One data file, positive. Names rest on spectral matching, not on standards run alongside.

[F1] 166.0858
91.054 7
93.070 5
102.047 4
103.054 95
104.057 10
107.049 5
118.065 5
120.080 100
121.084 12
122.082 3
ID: [M+H]+, C9H11NO2, NC(Cc1ccccc1)C(=O)O, Phenylalanine [level 2]. Class: Organic acids and derivatives / Carboxylic acids and derivatives. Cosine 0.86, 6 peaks. Retention 0.5 min.
Peak assignments: 91.054: C7H7+ benzyl/tropylium; 93.070: C7H9+ (*Cc1ccccc1); 103.054: C8H7+ loss of CH5NO2; 107.049: C7H7O+ loss of C2H5NO; 118.065: C8H8N+ loss of CH4O2; 120.080: C8H10N+ phenylalanine immonium

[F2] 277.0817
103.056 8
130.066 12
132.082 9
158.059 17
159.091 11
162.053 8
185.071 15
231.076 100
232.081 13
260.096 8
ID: Likely formula C13H12N2O5 ([M+H]+, ion C13H13N2O5+). Retention 1.0 min.
Peak assignments: 130.066: C9H8N+; 132.082: C9H10N+; 158.059: C10H8NO+; 159.091: C10H11N2+; 162.053: C9H8NO2+; 185.071: C11H9N2O+ loss of C2H4O4; 231.076: C12H11N2O3+ loss of CH2O2

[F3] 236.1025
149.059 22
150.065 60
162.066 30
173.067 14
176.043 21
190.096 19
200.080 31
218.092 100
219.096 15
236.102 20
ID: Likely formula C11H13N3O3 ([M+H]+, ion C11H14N3O3+). Likely class: Carboxylic acids and derivatives. Retention 1.3 min.
Peak assignments: 149.059: C9H9O2+ loss of C2H5N3O; 150.065: C7H8N3O+ loss of C4H6O2; 162.066: C8H8N3O+ loss of C3H6O2; 190.096: C10H12N3O+ loss of CH2O2; 200.080: C11H10N3O+ loss of 2 H2O; 218.092: C11H12N3O2+ loss of H2O; 236.102: C11H14N3O3+ precursor
Chance of each structure for C11H13N3O3 [M+H]+: O=C(O)CCCNc1nc2ccc(O)cc2[nH]1 (in silico) (18%); something else (82%)

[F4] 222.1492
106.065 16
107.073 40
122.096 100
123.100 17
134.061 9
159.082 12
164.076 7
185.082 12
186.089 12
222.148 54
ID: Ion formula C13H20NO2+; adduct and structure open. Retention 1.4 min.
Peak assignments: 106.065: C7H8N+; 122.096: C8H12N+; 134.061: C8H8NO+ loss of C5H12O; 222.148: C13H20NO2+ precursor

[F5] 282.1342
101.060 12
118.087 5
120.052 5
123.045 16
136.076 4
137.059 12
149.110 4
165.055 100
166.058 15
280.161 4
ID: Ion formula C14H20NO5+; adduct and structure open. Retention 1.5 min.
Peak assignments: 101.060: C5H9O2+; 118.087: C5H12NO2+; 123.045: C7H7O2+; 136.076: C8H10NO+; 137.059: C8H9O2+; 165.055: C9H9O3+

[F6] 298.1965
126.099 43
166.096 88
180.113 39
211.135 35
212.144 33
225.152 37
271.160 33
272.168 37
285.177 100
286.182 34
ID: Unassigned. Retention 5.4 min.

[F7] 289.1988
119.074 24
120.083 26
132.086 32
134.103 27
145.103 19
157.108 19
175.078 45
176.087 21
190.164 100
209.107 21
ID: No annotation. Retention 5.8 min.

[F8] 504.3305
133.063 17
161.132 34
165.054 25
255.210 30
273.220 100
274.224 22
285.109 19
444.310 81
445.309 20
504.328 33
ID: Likely formula C29H45NO6 ([M+H]+, ion C29H46NO6+). Likely class: Steroids and steroid derivatives. Retention 6.4 min.
Peak assignments: 133.063: C9H9O+; 161.132: C12H17+; 165.054: C9H9O3+; 255.210: C19H27+; 273.220: C19H29O+; 444.310: C27H42NO4+ loss of C2H4O2; 504.328: C29H46NO6+ precursor
Chance of each structure for C29H45NO6 [M+H]+: CC(=O)OC1CC(C(=O)O)CNC12OC1CC3C4CCC5CC(O)CCC5(C)C4CCC3(C)C1C2C (in silico) (11%); something else (89%)

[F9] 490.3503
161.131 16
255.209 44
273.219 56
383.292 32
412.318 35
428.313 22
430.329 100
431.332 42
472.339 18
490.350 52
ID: Likely formula C29H47NO5 ([M+H]+, ion C29H48NO5+). Likely class: Steroids and steroid derivatives. Retention 6.6 min.
Peak assignments: 161.131: C12H17+; 255.209: C19H27+; 273.219: C19H29O+; 383.292: C26H39O2+; 412.318: C27H42NO2+ loss of C2H6O3; 428.313: C27H42NO3+ loss of C2H6O2; 430.329: C27H44NO3+ loss of C2H4O2; 472.339: C29H46NO4+ loss of H2O; 490.350: C29H48NO5+ precursor
Chance of each structure for C29H47NO5 [M+H]+: CC(=O)OC1CC(CO)CNC12OC1CC3C4CCC5CC(O)CCC5(C)C4CCC3(C)C1C2C (in silico) (15%); CC(=O)OC1CCC2(C)C(CCC3C2CCC2(C)C3CC3OC4(NCC(CO)CC4O)C(C)C32)C1 (in silico) (3%); something else (82%)

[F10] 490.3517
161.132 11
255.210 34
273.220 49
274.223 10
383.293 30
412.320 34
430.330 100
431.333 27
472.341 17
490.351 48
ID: Likely formula C29H47NO5 ([M+H]+, ion C29H48NO5+). Likely class: Steroids and steroid derivatives. Retention 6.7 min.
Peak assignments: 161.132: C12H17+; 255.210: C19H27+; 273.220: C19H29O+; 383.293: C26H39O2+; 412.320: C27H42NO2+ loss of C2H6O3; 430.330: C27H44NO3+ loss of C2H4O2; 472.341: C29H46NO4+ loss of H2O; 490.351: C29H48NO5+ precursor
Chance of each structure for C29H47NO5 [M+H]+: CC(=O)OC1CC(CO)CNC12OC1CC3C4CCC5CC(O)CCC5(C)C4CCC3(C)C1C2C (in silico) (15%); CC(=O)OC1CCC2(C)C(CCC3C2CCC2(C)C3CC3OC4(NCC(CO)CC4O)C(C)C32)C1 (in silico) (3%); something else (82%)

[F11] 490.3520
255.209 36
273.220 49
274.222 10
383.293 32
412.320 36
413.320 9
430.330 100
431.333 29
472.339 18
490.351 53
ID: Likely formula C29H47NO5 ([M+H]+, ion C29H48NO5+). Likely class: Steroids and steroid derivatives. Retention 6.7 min.
Peak assignments: 255.209: C19H27+; 273.220: C19H29O+; 383.293: C26H39O2+; 412.320: C27H42NO2+ loss of C2H6O3; 430.330: C27H44NO3+ loss of C2H4O2; 472.339: C29H46NO4+ loss of H2O; 490.351: C29H48NO5+ precursor
Chance of each structure for C29H47NO5 [M+H]+: CC(=O)OC1CC(CO)CNC12OC1CC3C4CCC5CC(O)CCC5(C)C4CCC3(C)C1C2C (in silico) (15%); CC(=O)OC1CCC2(C)C(CCC3C2CCC2(C)C3CC3OC4(NCC(CO)CC4O)C(C)C32)C1 (in silico) (3%); something else (82%)

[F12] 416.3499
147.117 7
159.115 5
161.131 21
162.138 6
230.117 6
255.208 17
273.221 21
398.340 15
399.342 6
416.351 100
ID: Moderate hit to Tomatidine, CC1CCC2(NC1)OC1CC3C4CCC5CC(O)CCC5(C)C4CCC3(C)C1C2C; C27H45NO2 as [M+H]+. The formula is firmer than the structure. Class: Lipids and lipid-like molecules > Steroids and steroid derivatives. Retention 6.7 min.
Peak assignments: 147.117: C11H15+; 159.115: C12H15+; 161.131: C12H17+; 255.208: C19H27+; 273.221: C19H29O+; 398.340: C27H44NO+ loss of H2O; 416.351: C27H46NO2+ precursor

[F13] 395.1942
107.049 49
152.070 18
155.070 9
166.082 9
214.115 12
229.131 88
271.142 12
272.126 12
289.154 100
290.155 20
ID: Likely formula C23H26N2O4 ([M+H]+, ion C23H27N2O4+). Retention 6.8 min.
Peak assignments: 107.049: C7H7O+; 152.070: C8H10NO2+; 155.070: C8H11O3+; 271.142: C16H19N2O2+; 272.126: C16H18NO3+; 289.154: C16H21N2O3+

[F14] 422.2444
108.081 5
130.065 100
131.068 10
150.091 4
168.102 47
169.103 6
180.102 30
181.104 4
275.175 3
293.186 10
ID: Likely formula C25H31N3O3 ([M+H]+, ion C25H32N3O3+). Retention 7.0 min.
Peak assignments: 108.081: C7H10N+; 130.065: C9H8N+; 168.102: C9H14NO2+; 180.102: C10H14NO2+; 293.186: C16H25N2O3+

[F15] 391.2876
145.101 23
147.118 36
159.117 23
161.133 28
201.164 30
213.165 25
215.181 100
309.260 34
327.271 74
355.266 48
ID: C24H38O4, seen as [M+H]+. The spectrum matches 12-Ketolithocholic acid, C12(C)CCC(O)CC1CCC1C2CC(=O)C2(C)C(C(C)CCC(=O)O)CCC12 (MSI level 2). Stereochemistry is not determined. Retention 7.4 min.
Peak assignments: 145.101: C11H13+; 147.118: C11H15+; 159.117: C12H15+; 161.133: C12H17+; 201.164: C15H21+; 213.165: C16H21+; 215.181: C16H23+; 309.260: C23H33+ loss of CH6O4

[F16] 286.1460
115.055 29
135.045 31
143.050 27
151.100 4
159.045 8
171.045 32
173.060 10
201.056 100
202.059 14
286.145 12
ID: Piperine, C17H19NO3, [M+H]+, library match (level 2). SMILES O=C(C=CC=Cc1ccc2c(c1)OCO2)N1CCCCC1 Isomers are not excluded. Compound class: Alkaloids and derivatives. Retention 7.6 min.
Peak assignments: 135.045: C8H7O2+; 173.060: C11H9O2+ (*C=CC=Cc1ccc2c(c1)OCO2); 286.145: C17H20NO3+ precursor

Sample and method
The study covers: Homo sapiens, Rattus norvegicus
Mass spectrometer: maXis
Preparation in this study: Stool extracts, C18 reversed-phase UHPLC, Bruker maXis Impact QTOF, positive polarity LC-MS/MS.
Method: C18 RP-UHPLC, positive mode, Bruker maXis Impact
Material: stool
Dataset: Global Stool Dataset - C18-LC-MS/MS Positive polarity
Keywords: Stool
Repository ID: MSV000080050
